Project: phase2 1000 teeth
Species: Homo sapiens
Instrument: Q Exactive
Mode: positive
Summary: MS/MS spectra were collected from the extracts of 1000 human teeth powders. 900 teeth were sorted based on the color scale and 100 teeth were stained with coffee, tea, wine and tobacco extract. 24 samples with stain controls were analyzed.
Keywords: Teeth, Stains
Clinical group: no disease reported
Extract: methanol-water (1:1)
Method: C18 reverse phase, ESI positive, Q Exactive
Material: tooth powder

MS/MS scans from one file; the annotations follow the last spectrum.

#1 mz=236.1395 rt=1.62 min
	(84.081, 1)
	(86.097, 1)
	(98.060, 1)
	(110.071, 1)
	(111.092, 2) "C6H11N2+ loss of C6H7NO2"
	(117.055, 1)
	(122.060, 1)
	(139.087, 26) "C7H11N2O+ loss of C5H7NO"
	(159.065, 21)
	(177.102, 1)
	(190.085, 1)
	(191.102, 1)
	(191.118, 1)
	(195.114, 1)
	(219.113, 2) "C12H15N2O2+ loss of NH3"
	(219.149, 1)
	(236.140, 100) "C12H18N3O2+ precursor"
#2 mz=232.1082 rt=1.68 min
	(79.054, 1) "C6H7+ loss of C6H7N3O2"
	(84.056, 23) "C3H6N3+ loss of C9H8O2"
	(86.096, 2)
	(87.100, 1)
	(103.054, 8) "C8H7+ loss of C4H7N3O2"
	(107.049, 5) "C7H7O+ loss of C5H7N3O"
	(120.081, 1) "C8H10N+ loss of C4H4N2O2"
	(131.049, 8) "C9H7O+ loss of C3H7N3O"
	(149.059, 1)
	(168.102, 1)
	(186.102, 2) "C11H12N3+ loss of CH2O2"
	(187.087, 1)
	(214.099, 3) "C12H12N3O+ loss of H2O"
	(215.118, 2)
	(232.108, 100) "C12H14N3O2+ precursor"
#3 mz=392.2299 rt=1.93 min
	(84.081, 1)
	(86.060, 6) "C4H8NO+"
	(86.097, 100) "C5H12N+"
	(87.055, 2)
	(110.071, 2)
	(115.087, 1)
	(120.081, 47) "C8H10N+"
	(129.103, 1)
	(131.118, 3)
	(132.081, 1)
	(136.076, 2)
	(141.102, 1)
	(143.118, 15) "C7H15N2O+"
	(149.024, 5) "C8H5O3+"
	(165.103, 8) "C9H13N2O+"
	(171.113, 5) "C8H15N2O2+"
	(175.087, 1)
	(177.103, 7) "C10H13N2O+"
	(183.113, 11) "C9H15N2O2+"
	(200.140, 6) "C9H18N3O2+ loss of C10H12N2O2"
	(205.098, 31) "C11H13N2O2+ loss of C8H17N3O2"
	(211.108, 10) "C10H15N2O3+ loss of C9H15N3O"
	(217.098, 4) "C12H13N2O2+ loss of C7H17N3O2"
	(228.135, 40) "C10H18N3O3+ loss of C9H12N2O"
	(234.124, 10) "C12H16N3O2+ loss of C7H14N2O2"
	(262.119, 41) "C13H16N3O3+ loss of C6H14N2O"
	(279.146, 2)
	(306.677, 2)
	(307.179, 1)
	(330.182, 3)
	(347.208, 16) "C18H27N4O3+ loss of CH3NO"
	(375.203, 9) "C19H27N4O4+ loss of NH3"
	(392.235, 5)
#4 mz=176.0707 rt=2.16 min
	(91.054, 2)
	(118.065, 73) "C8H8N+ loss of C2H2O2"
	(120.081, 5) "C8H10N+ loss of C2O2"
	(125.003, 1)
	(130.065, 100) "C9H8N+ loss of CH2O2"
	(131.035, 1)
	(148.076, 6) "C9H10NO+ loss of CO"
	(148.087, 3)
	(158.060, 68) "C10H8NO+ loss of H2O"
	(159.044, 2)
	(163.050, 2)
	(176.070, 52) "C10H10NO2+ precursor"
#5 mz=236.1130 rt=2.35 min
	(84.081, 2)
	(91.054, 1)
	(93.045, 4)
	(99.080, 2)
	(105.070, 3)
	(109.958, 1)
	(113.060, 1)
	(116.107, 21)
	(120.081, 2)
	(122.061, 2)
	(124.076, 1)
	(129.102, 1)
	(133.065, 2)
	(136.076, 1)
	(151.059, 1)
	(159.065, 100) "C7H11O4+ loss of C2H7NO2"
	(162.067, 3)
	(190.123, 2)
	(191.117, 3)
	(204.114, 5)
	(218.118, 7)
	(218.155, 1)
	(219.113, 3)
	(236.116, 18)
#6 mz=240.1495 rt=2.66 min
	(84.081, 1) "C5H10N+ loss of C10H8N2"
	(86.060, 1)
	(86.097, 1) "C5H12N+ loss of C10H6N2"
	(89.937, 1)
	(91.925, 1)
	(94.065, 4) "C6H8N+ loss of C9H10N2"
	(95.086, 1)
	(119.061, 6) "C7H7N2+ loss of C8H11N"
	(120.081, 2) "C8H10N+ loss of C7H8N2"
	(121.040, 1)
	(122.097, 15) "C8H12N+ loss of C7H6N2"
	(127.087, 1)
	(132.069, 1)
	(134.071, 1) "C7H8N3+ loss of C8H10"
	(145.061, 1)
	(147.092, 11) "C9H11N2+ loss of C6H7N"
	(152.054, 3)
	(155.082, 1)
	(176.117, 1)
	(194.064, 1)
	(195.092, 1) "C13H11N2+ loss of C2H7N"
	(195.111, 1)
	(205.086, 1)
	(212.118, 1) "C13H14N3+ loss of C2H4"
	(222.151, 1)
	(223.123, 9) "C15H15N2+ loss of NH3"
	(240.150, 100) "C15H18N3+ precursor"
#7 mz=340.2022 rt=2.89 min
	(120.081, 1)
	(121.089, 1)
	(122.097, 7) "C8H12N+"
	(130.065, 7) "C9H8N+"
	(132.081, 5) "C9H10N+"
	(147.092, 10) "C9H11N2+ loss of C11H15NO2"
	(148.112, 2) "C10H14N+ loss of C10H12N2O2"
	(158.097, 4) "C11H12N+ loss of C9H14N2O2"
	(176.107, 33) "C11H14NO+ loss of C9H12N2O"
	(251.154, 12) "C17H19N2+ loss of C3H7NO2"
	(268.181, 32) "C17H22N3+ loss of C3H4O2"
	(322.191, 4) "C20H24N3O+ loss of H2O"
	(340.203, 100) "C20H26N3O2+ precursor"
#8 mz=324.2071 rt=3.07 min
	(119.073, 1)
	(120.081, 1)
	(122.097, 1) "C8H12N+"
	(130.065, 4) "C9H8N+ loss of C11H18N2O"
	(132.081, 1) "C9H10N+ loss of C11H16N2O"
	(134.097, 14) "C9H12N+ loss of C11H14N2O"
	(147.092, 2) "C9H11N2+ loss of C11H15NO"
	(150.092, 2) "C9H12NO+ loss of C11H14N2"
	(173.107, 1) "C11H13N2+ loss of C9H13NO"
	(178.123, 1) "C11H16NO+ loss of C9H10N2"
	(251.155, 2) "C17H19N2+ loss of C3H7NO"
	(268.181, 1) "C17H22N3+ loss of C3H4O"
	(306.196, 16) "C20H24N3+ loss of H2O"
	(324.207, 100) "C20H26N3O+ precursor"

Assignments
1 (236.1395): Composition C12H18N3O2+; not identified further.
2 (232.1082): Likely formula C12H13N3O2 ([M+H]+, ion C12H14N3O2+).
3 (392.2299): Likely formula C19H29N5O4 ([M+H]+, ion C19H30N5O4+).
4 (176.0707): Likely formula C10H9NO2 ([M+H]+, ion C10H10NO2+).
5 (236.1130): Composition C9H18NO6+; not identified further.
6 (240.1495): Likely formula C15H17N3 ([M+H]+, ion C15H18N3+).
7 (340.2022): Likely formula C20H25N3O2 ([M+H]+, ion C20H26N3O2+).
8 (324.2071): Likely formula C20H25N3O ([M+H]+, ion C20H26N3O+).
